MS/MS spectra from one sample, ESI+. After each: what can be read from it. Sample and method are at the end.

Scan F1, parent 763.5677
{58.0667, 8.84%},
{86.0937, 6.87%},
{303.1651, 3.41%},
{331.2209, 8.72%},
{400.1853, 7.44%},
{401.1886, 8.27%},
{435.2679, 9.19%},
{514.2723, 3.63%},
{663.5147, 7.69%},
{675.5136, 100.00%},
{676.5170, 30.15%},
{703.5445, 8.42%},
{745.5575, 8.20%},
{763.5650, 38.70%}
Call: Not annotated. Elutes at 373 s.

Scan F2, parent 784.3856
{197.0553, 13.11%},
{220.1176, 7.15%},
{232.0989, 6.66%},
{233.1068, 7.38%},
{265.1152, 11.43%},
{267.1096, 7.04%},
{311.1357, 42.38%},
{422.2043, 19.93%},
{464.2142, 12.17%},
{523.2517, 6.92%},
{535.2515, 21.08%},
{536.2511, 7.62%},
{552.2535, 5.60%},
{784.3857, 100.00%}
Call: Not annotated. Elutes at 374 s.

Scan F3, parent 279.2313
{67.0542, 36.11%} C5H7+,
{69.0698, 8.45%} C5H9+,
{81.0697, 81.49%} C6H9+,
{83.0853, 7.68%} C6H11+,
{93.0697, 7.14%} C7H9+,
{95.0853, 100.00%} C7H11+,
{107.0854, 7.53%} C8H11+,
{109.1010, 51.76%} C8H13+,
{121.1009, 9.83%} C9H13+,
{123.1165, 23.58%} C9H15+,
{135.1166, 7.46%} C10H15+,
{137.1323, 10.29%} C10H17+,
{261.2207, 7.21%} C18H29O+ (loss of H2O),
{279.2310, 36.94%} C18H31O2+ precursor
Call: Ion formula C18H31O2+; adduct and structure open. Class: Fatty Acyls. Elutes at 375 s.

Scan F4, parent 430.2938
{161.1321, 9.48%} C12H17+,
{163.1478, 6.27%} C12H19+,
{170.1171, 27.47%} C9H16NO2+,
{182.1172, 24.19%} C10H16NO2+,
{196.0962, 6.99%} C10H14NO3+,
{214.1069, 100.00%} C10H16NO4+,
{215.1103, 6.50%},
{316.2261, 6.84%} C20H30NO2+,
{340.2260, 9.77%} C22H30NO2+ (loss of C4H10O2),
{358.2368, 10.16%} C22H32NO3+ (loss of C4H8O),
{394.2730, 15.30%} C26H36NO2+ (loss of 2 H2O),
{412.2834, 68.26%} C26H38NO3+ (loss of H2O),
{413.2869, 14.03%},
{430.2952, 10.23%} C26H40NO4+ precursor
Call: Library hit: CCC(C)c1c(O)c(C(=O)C2C3C(C)CC(C)CC3C=CC2C2(C)OC2C)c(O)n1C; C26H39NO4; [M+H]+. Elutes at 376 s.

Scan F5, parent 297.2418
{67.0542, 36.04%} C5H7+,
{69.0698, 16.41%} C5H9+,
{81.0697, 93.90%} C6H9+,
{83.0853, 17.41%} C6H11+,
{85.0646, 12.19%} C5H9O+,
{95.0853, 100.00%} C7H11+,
{97.1010, 13.84%} C7H13+,
{99.0802, 29.93%} C6H11O+,
{109.1009, 54.05%} C8H13+,
{121.1009, 17.08%} C9H13+,
{123.1165, 25.51%} C9H15+,
{135.1165, 14.86%} C10H15+,
{261.2207, 12.83%} C18H29O+ (loss of 2 H2O),
{279.2311, 40.70%} C18H31O2+ (loss of H2O)
Call: Ion formula C18H33O3+; adduct and structure open. Elutes at 376 s.

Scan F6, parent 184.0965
{81.0697, 6.26%} C6H9+,
{83.0489, 4.10%} C5H7O+,
{93.0698, 3.63%} C7H9+ (loss of C2H5NO3),
{97.0646, 4.50%} C6H9O+ (loss of C3H5NO2),
{121.1009, 5.17%},
{125.0595, 25.73%} C7H9O2+ (loss of C2H5NO),
{139.0751, 33.35%} C8H11O2+ (loss of CH3NO),
{142.0495, 5.72%} C6H8NO3+ (loss of C3H6),
{142.0859, 4.81%} C7H12NO2+ (loss of C2H2O),
{157.0856, 5.44%} C8H13O3+ (loss of HCN),
{166.0855, 11.19%} C9H12NO2+ (loss of H2O),
{167.0699, 19.34%} C9H11O3+ (loss of NH3),
{167.1064, 3.43%},
{184.0962, 100.00%} C9H14NO3+ precursor
Call: Ion C9H14NO3+, likely [M+H]+ of C9H13NO3; structure open. Elutes at 377 s.
Candidates for C9H13NO3 [M+H]+, with the chance of each: 3-Aipta, CC(=O)C1=C(O)C(C(C)C)NC1=O 20% | none of these 80%

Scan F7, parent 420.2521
{130.0649, 100.00%} C9H8N+,
{131.0684, 5.28%},
{168.0803, 4.95%} C12H10N+,
{182.0960, 18.13%} C13H12N+,
{344.2000, 3.70%},
{374.2465, 3.90%},
{384.2312, 4.08%} C27H30NO+ (loss of 2 H2O),
{402.2412, 9.22%} C27H32NO2+ (loss of H2O),
{420.2514, 16.30%} C27H34NO3+ precursor
Call: Ion formula C27H34NO3+; adduct and structure open. Elutes at 383 s.

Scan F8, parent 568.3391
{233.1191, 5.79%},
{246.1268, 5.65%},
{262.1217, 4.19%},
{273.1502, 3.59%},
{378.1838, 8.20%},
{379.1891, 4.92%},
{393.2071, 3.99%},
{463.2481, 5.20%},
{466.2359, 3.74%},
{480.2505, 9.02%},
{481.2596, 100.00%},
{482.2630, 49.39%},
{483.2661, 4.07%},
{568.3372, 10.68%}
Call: No confident match or formula. Elutes at 384 s.

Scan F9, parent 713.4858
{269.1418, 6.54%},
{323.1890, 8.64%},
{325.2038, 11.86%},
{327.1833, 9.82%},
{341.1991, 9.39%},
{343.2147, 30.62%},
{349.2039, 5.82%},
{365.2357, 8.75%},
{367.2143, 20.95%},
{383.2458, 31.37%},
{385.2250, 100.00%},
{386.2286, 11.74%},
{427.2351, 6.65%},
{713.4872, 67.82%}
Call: Not annotated. Elutes at 385 s.

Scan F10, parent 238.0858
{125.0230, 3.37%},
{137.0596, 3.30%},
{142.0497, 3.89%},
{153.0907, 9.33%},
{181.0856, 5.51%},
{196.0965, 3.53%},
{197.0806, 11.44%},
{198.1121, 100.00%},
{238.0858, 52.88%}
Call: No annotation. Elutes at 385 s.

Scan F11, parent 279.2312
{67.0542, 69.87%} C5H7+,
{69.0698, 10.03%} C5H9+,
{81.0698, 100.00%} C6H9+,
{83.0854, 8.20%} C6H11+,
{93.0698, 8.66%} C7H9+,
{95.0854, 94.73%} C7H11+,
{107.0853, 8.61%} C8H11+,
{109.1010, 60.50%} C8H13+,
{121.1010, 10.50%} C9H13+,
{123.1166, 38.35%} C9H15+,
{135.1165, 8.47%} C10H15+,
{137.1323, 18.27%} C10H17+,
{224.1277, 11.21%},
{279.2310, 47.85%} C18H31O2+ precursor
Call: Ion formula C18H31O2+; adduct and structure open. Class: Fatty Acyls. Elutes at 386 s.

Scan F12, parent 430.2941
{161.1320, 10.30%} C12H17+,
{163.1476, 7.05%} C12H19+,
{170.1171, 30.27%} C9H16NO2+,
{182.1172, 26.20%} C10H16NO2+,
{196.0962, 8.09%} C10H14NO3+,
{196.1330, 6.96%} C11H18NO2+,
{214.1069, 100.00%} C10H16NO4+,
{316.2264, 6.63%} C20H30NO2+,
{340.2259, 10.64%} C22H30NO2+ (loss of C4H10O2),
{358.2363, 9.83%} C22H32NO3+ (loss of C4H8O),
{394.2727, 13.42%} C26H36NO2+ (loss of 2 H2O),
{412.2834, 67.14%} C26H38NO3+ (loss of H2O),
{413.2873, 12.21%},
{430.2940, 9.19%} C26H40NO4+ precursor
Call: [M+H]+ of C26H39NO4; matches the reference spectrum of CCC(C)c1c(O)c(C(=O)C2C3C(C)CC(C)CC3C=CC2C2(C)OC2C)c(O)n1C. Elutes at 386 s.

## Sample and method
Organism listed for the study: Alternaria
Mass spectrometer: Q Exactive
Time: 3 weeks
Method: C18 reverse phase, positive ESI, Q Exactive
Extract: ethyl acetate
Material: fungal culture extract
Project: Chemical and Genetic Fungal Diversity
Accession: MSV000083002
